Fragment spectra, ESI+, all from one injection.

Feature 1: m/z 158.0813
- 30-100%: 112.0759 [C6H10NO+]	70.0653 [C4H8N+]	158.0815 [C7H12NO3+ (precursor)]	102.0915 [C5H12NO+]	112.1123	98.0602 [C5H8NO+]	116.0709 [C5H10NO2+]
- 5-30%: 140.0709 [C7H10NO2+]	140.1152	69.0701 [C5H9+]	140.0788	122.1046	98.1047	70.0734	98.0683	125.0028	116.1071	112.0837	95.0856	94.0734	140.1073	112.1202	57.0702 [C4H9+]	96.0890	97.0649 [C6H9O+]	55.0546 [C4H7+]	141.0912	81.0699 [C6H9+]
Interpretation: Composition C7H12NO3+; not identified further. tR 434 s.
Ranked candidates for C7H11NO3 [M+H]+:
  13% N-acetylproline, CC(=O)N1CCCC1C(=O)O
  3% Paramethadione, CCC1(C)OC(=O)N(C)C1=O
  84% other

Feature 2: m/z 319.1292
- 30-100%: 301.1186 [C16H17N2O4+]	319.1290 [C16H19N2O5+ (precursor)]
- 5-30%: 93.0548 [C3H9O3+]	191.0010	127.0391 [C6H7O3+]	75.0442 [C3H7O2+]	242.1053	57.0339 [C3H5O+]	109.0287 [C6H5O2+]
- 0-5%: 273.1238 [C15H17N2O3+]
Interpretation: Composition C16H19N2O5+; not identified further. tR 422 s.

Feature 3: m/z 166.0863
- 30-100%: 120.0809 [C8H10N+]	166.0865 [C9H12NO2+ (precursor)]
- 5-30%: 138.0915 [C8H12NO+]	142.9784	148.1124	73.0649 [C4H9O+]
- 0-5%: 131.0493 [C9H7O+]
Interpretation: Composition C9H12NO2+; not identified further. tR 450 s.
Ranked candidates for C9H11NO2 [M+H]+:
  30% Phenylalanine, NC(Cc1ccccc1)C(=O)O
  70% other

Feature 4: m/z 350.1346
- 30-100%: 175.0868 [C10H11N2O+]	221.0923 [C11H13N2O3+]
- 5-30%: 350.1360 [C16H20N3O6+ (precursor)]	158.0602 [C10H8NO+]	288.1425	332.1331	130.0654 [C9H8N+]
- 0-5%: 157.0762 [C10H9N2+]	204.0659 [C11H10NO3+]	84.0446 [C4H6NO+]	241.0975 [C14H13N2O2+]	287.1031 [C15H15N2O4+]
Interpretation: Ion C16H20N3O6+, likely [M+H]+ of C16H19N3O6; structure open. tR 461 s.
Ranked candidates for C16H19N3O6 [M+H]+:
  12% NC(CCC(=O)NC(CC1C(O)=Nc2ccccc21)C(=O)O)C(=O)O (in silico)
  4% NC(CCC(=O)NC(Cc1c[nH]c2ccc(O)cc12)C(=O)O)C(=O)O
  84% other

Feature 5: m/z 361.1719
- 30-100%: 143.0817 [C6H11N2O2+]	201.0871 [C8H13N2O4+]	115.0868 [C5H11N2O+]	161.0924 [C6H13N2O3+]
- 5-30%: 272.1238 [C11H18N3O5+]	232.1293 [C9H18N3O4+]	361.1718 [C14H25N4O7+ (precursor)]	183.0766 [C8H11N2O3+]	343.0279	308.3117	133.9159	176.8722	185.2402
Interpretation: Ion C14H25N4O7+, likely [M+H]+ of C14H24N4O7; structure open. tR 400 s.
Ranked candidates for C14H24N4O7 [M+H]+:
  15% CC(NC(=O)C(C)NC(=O)C(C)NC(=O)CCC(N)C(=O)O)C(=O)O (in silico)
  85% other

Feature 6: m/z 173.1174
- 30-100%: 109.1014 [C8H13+]	155.1069 [C9H15O2+]
- 5-30%: 95.0857 [C7H11+]	137.0964 [C9H13O+]	67.0545 [C5H7+]	137.0599	97.0650 [C6H9O+]	127.1119	113.0963 [C7H13O+]	109.0650 [C7H9O+]	81.0700 [C6H9+]	155.0706	99.0442 [C5H7O2+]
- 0-5%: 127.0756 [C7H11O2+]	113.0599 [C6H9O2+]	71.0493 [C4H7O+]
Interpretation: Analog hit: gamma-Decalactone | CCCCCCC1CCC(=O)O1 | [M+H]+ | delta +1.9793 | +O -CH2. So [M+H]+ of C9H16O3. The formula is firmer than the structure. tR 475 s.

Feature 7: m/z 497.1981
- 30-100%: 138.0552 [C7H8NO2+]	204.0869 [C8H14NO5+ HexNAc oxonium]	168.0658 [C8H10NO3+]	126.0550 [C6H8NO2+]
- 5-30%: 186.0765 [C8H12NO4+]	144.0659 [C6H10NO3+]	216.9090	276.1085 [C11H18NO7+]	304.1810	222.0976	363.0331	84.0445 [C4H6NO+]	104.0840	215.2407	97.0290
- 0-5%: 184.1515	140.9908	96.0449	287.6971	122.1053	186.0186	71.8866
Interpretation: [M+H]+, C19H32N2O13, C1(NC(C)=O)C(O)OC(CO)C(OC2OC(CO)C(O)C(O)C2NC(C)=O)C1OC(C)C(=O)O, (NAG)(NAM)-None [level 2]. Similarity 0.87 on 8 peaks. tR 403 s.

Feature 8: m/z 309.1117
- 30-100%: 180.0691 [C6H14NO3S+]	88.0394 [C3H6NO2+]
- 5-30%: 309.1115 [C11H21N2O6S+ (precursor)]	163.0424 [C6H11O3S+]	116.0707 [C5H10NO2+]	245.1141 [C10H17N2O5+]	182.0814 [C9H12NO3+]	228.0869 [C10H14NO5+]	219.0022	137.0462	246.0806 [C10H16NO4S+]
- 0-5%: 166.0536 [C5H12NO3S+]	59.0496 [C3H7O+]	117.0910 [C6H13O2+]	123.0554 [C6H7N2O+]	219.0131	154.0872 [C8H12NO2+]
Interpretation: Ion C11H21N2O6S+, likely [M+H]+ of C11H20N2O6S; structure open. Likely class: Carboxylic acids and derivatives. tR 393 s.

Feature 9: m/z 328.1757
- 30-100%: 182.1178 [C10H16NO2+]
- 5-30%: 164.1072 [C10H14NO+]	146.0966 [C10H12N+]	328.1727 [C16H26NO6+ (precursor)]	75.0443 [C3H7O2+]
Interpretation: Composition C16H26NO6+; not identified further. tR 403 s.

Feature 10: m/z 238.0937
- 30-100%: 238.0939 [C9H12N5O3+ (precursor)]	220.0833 [C9H10N5O2+]
- 5-30%: 178.0725 [C7H8N5O+]	147.0634	220.0971	192.0882 [C8H10N5O+]	220.1332	202.0725 [C9H8N5O+]
- 0-5%: 218.8346	190.0729 [C8H8N5O+]	192.1024	220.0621	108.0810 [C7H10N+]	140.0709 [C7H10NO2+]	193.0725 [C8H9N4O2+]	146.0602
Interpretation: Ion C9H12N5O3+, likely [M+H]+ of C9H11N5O3; structure open. Likely class: Pteridines and derivatives. tR 402 s.
Ranked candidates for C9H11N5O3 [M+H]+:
  34% Biopterin, CC(O)C(O)c1cnc2[nH]c(=N)nc(O)c2n1
  66% other

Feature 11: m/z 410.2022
- 30-100%: 230.1389 [C11H20NO4+]	156.1021 [C8H14NO2+]
- 5-30%: 174.1127 [C8H16NO3+]	139.0757 [C8H11O2+]	175.0968 [C8H15O4+]	392.1388	248.1488 [C11H22NO5+]
- 0-5%: 138.0915 [C8H12NO+]	128.1071 [C7H14NO+]
Interpretation: Ion C17H32NO10+, likely [M+H]+ of C17H31NO10; structure open. tR 466 s.

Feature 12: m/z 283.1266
- 30-100%: 283.1271 [C11H20N2NaO5+ (precursor)]	152.0320 [C5H7NNaO3+]	154.0839 [C6H13NNaO2+]
- 5-30%: 149.0961 [C10H13O+]	215.2416	170.0423 [C5H9NNaO4+]	265.1161 [C11H18N2NaO4+]	121.0648 [C8H9O+]	149.1326 [C11H17+]	97.1012 [C7H13+]	135.1170 [C10H15+]	83.0855 [C6H11+]	57.0702 [C4H9+]	238.1052 [C10H17NNaO4+]	69.0700 [C5H9+]	247.2411	247.1059	95.0856 [C7H11+]
- 0-5%: 137.0458	263.1072	121.1013	266.1003 [C11H17NNaO5+]	196.1625	71.0856 [C5H11+]	59.0494 [C3H7O+]	260.0822	53.9856	205.1329
Interpretation: Ion C11H20N2NaO5+, likely [M+Na]+ of C11H20N2O5; structure open. Likely class: Carboxylic acids and derivatives. tR 447 s.

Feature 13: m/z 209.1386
- 30-100%: 89.0598 [C4H9O2+]	133.0861 [C6H13O3+]	209.1372 [C9H21O5+ (precursor)]
- 5-30%: 59.0495 [C3H7O+]	103.0754 [C5H11O2+]	151.0967 [C6H15O4+]	191.1795	153.0913	95.0857 [C7H11+]	191.1270	135.1171	191.1434	109.1014 [C8H13+]	149.1330	107.0856 [C8H11+]	107.0705 [C4H11O3+]	135.0806	153.1277	121.1014	149.0964	191.1069	139.0392
- 0-5%: 173.1329	125.0964 [C8H13O+]
Interpretation: Ion C9H21O5+, likely [M+H]+ of C9H20O5; structure open. tR 455 s.

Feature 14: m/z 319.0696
- 30-100%: 93.0548 [C3H9O3+]	191.0011 [C6H7O5S+]	127.0392 [C6H7O3+]
- 5-30%: 75.0443 [C3H7O2+]	57.0338 [C3H5O+]	109.0285 [C6H5O2+]	209.0119 [C6H9O6S+]	265.0379 [C9H13O7S+]	110.0365	99.0444 [C5H7O2+]	218.1146	81.0336 [C5H5O+]
Interpretation: Ion C9H19O10S+, likely [M+H]+ of C9H18O10S; structure open. tR 397 s.
Ranked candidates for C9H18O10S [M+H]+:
  48% O=S(=O)(O)CC1OC(OCC(O)CO)C(O)C(O)C1O
  12% O=S(=O)(O)CC1OC(OC(CO)CO)C(O)C(O)C1O
  40% other

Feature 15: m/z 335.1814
- 30-100%: 86.0965 [C5H12N+]	206.1391 [C9H20NO4+]
- 5-30%: 335.1828 [C14H27N2O7+ (precursor)]	188.1283 [C9H18NO3+]	317.1700	103.0391 [C4H7O3+]	149.0238 [C8H5O3+]	318.1554 [C14H24NO7+]	220.8691	243.1346 [C11H19N2O4+]	130.0502 [C5H8NO3+]	84.0445 [C4H6NO+]	317.1129	272.1493 [C13H22NO5+]
- 0-5%: 129.9818	95.8624
Interpretation: Ion C14H27N2O7+, likely [M+H]+ of C14H26N2O7; structure open. tR 453 s.

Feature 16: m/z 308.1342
- 30-100%: 138.0552 [C7H8NO2+]	126.0551 [C6H8NO2+]
- 5-30%: 186.0762 [C8H12NO4+]	168.0658 [C8H10NO3+]	144.0657 [C6H10NO3+]	290.1234 [C12H20NO7+]	84.0447 [C4H6NO+]	308.1325 [C12H22NO8+ (precursor)]	221.0643
- 0-5%: 170.0011	276.1098	120.0808 [C8H10N+]
Interpretation: Ion C12H22NO8+, likely [M+H]+ of C12H21NO8; structure open. tR 442 s.
Ranked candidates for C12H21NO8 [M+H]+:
  47% COC1OC(CO)C(O)C(OC(C)C(=O)O)C1NC(C)=O
  53% other

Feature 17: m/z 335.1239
- 30-100%: 317.1135 [C16H17N2O5+]	335.1239 [C16H19N2O6+ (precursor)]	289.1185 [C15H17N2O4+]
Interpretation: Best ion formula, uncertain: C16H19N2O6+. This ion alone may not settle the call. tR 413 s.

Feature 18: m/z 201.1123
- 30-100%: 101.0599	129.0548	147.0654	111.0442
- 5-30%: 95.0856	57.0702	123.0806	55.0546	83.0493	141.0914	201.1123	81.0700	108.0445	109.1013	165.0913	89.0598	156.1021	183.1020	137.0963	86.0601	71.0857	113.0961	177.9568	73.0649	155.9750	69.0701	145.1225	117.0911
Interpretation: Unknown. tR 415 s.

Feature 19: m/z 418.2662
- 30-100%: 201.1236 [C9H17N2O3+]	173.1286 [C8H17N2O2+]
- 5-30%: 72.0809 [C4H10N+]	300.1927 [C14H26N3O4+]	298.0902	218.1510 [C9H20N3O3+]	119.0822 [C4H11N2O2+]	401.1755	102.9150	91.8988	85.0875	61.9348	63.0033
Interpretation: Composition C18H36N5O6+; not identified further. tR 419 s.

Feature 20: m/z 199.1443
- 30-100%: 111.1170 [C8H15+]	69.0701 [C5H9+]	199.1443 [C10H19N2O2+ (precursor)]
- 5-30%: 83.0857 [C6H11+]	59.0607 [C2H7N2+]	123.0806 [C8H11O+]	97.1013 [C7H13+]	163.1483	121.1013	141.0912 [C8H13O2+]	55.0546 [C4H7+]	107.0857 [C8H11+]	95.0857 [C7H11+]	181.1226	139.0757 [C8H11O2+]	57.0703 [C4H9+]	181.1592	81.0700 [C6H9+]	181.1057	135.1168	181.0865	111.0809 [C7H11O+]	135.0808 [C9H11O+]	153.1279	125.0964 [C8H13O+]
- 0-5%: 93.0701 [C7H9+]	163.1117	123.1171 [C9H15+]
Interpretation: Composition C10H19N2O2+; not identified further. tR 422 s.

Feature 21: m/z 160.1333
- 30-100%: 100.1122 [C6H14N+]
- 5-30%: 114.0915 [C6H12NO+]	86.0602 [C4H8NO+]	160.1335 [C8H18NO2+ (precursor)]	131.9745	143.1068 [C8H15O2+]	142.0866	125.0963 [C8H13O+]	113.9639	97.1014 [C7H13+]	86.0966 [C5H12N+]	128.0708
- 0-5%: 83.0857 [C6H11+]	101.0600 [C5H9O2+]	100.0759 [C5H10NO+]
Interpretation: Composition C8H18NO2+; not identified further. tR 452 s.

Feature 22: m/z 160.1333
- 30-100%: 100.1122 [C6H14N+]	100.0758 [C5H10NO+]
- 5-30%: 142.0865	114.0916 [C6H12NO+]	125.0600	160.1334 [C8H18NO2+ (precursor)]	131.9745	143.1069 [C8H15O2+]	143.0705	113.9639	125.0963 [C8H13O+]	86.0602 [C4H8NO+]	97.1014 [C7H13+]	83.0855 [C6H11+]	86.0966 [C5H12N+]
- 0-5%: 101.0600 [C5H9O2+]
Interpretation: Composition C8H18NO2+; not identified further. tR 430 s.

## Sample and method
Source given for the study: environmental samples
Preparation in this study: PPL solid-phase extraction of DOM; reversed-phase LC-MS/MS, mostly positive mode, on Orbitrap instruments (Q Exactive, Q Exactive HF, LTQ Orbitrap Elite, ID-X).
Material: algae extract
Extract: PPL solid-phase extraction
Method: laboratory 24
Title: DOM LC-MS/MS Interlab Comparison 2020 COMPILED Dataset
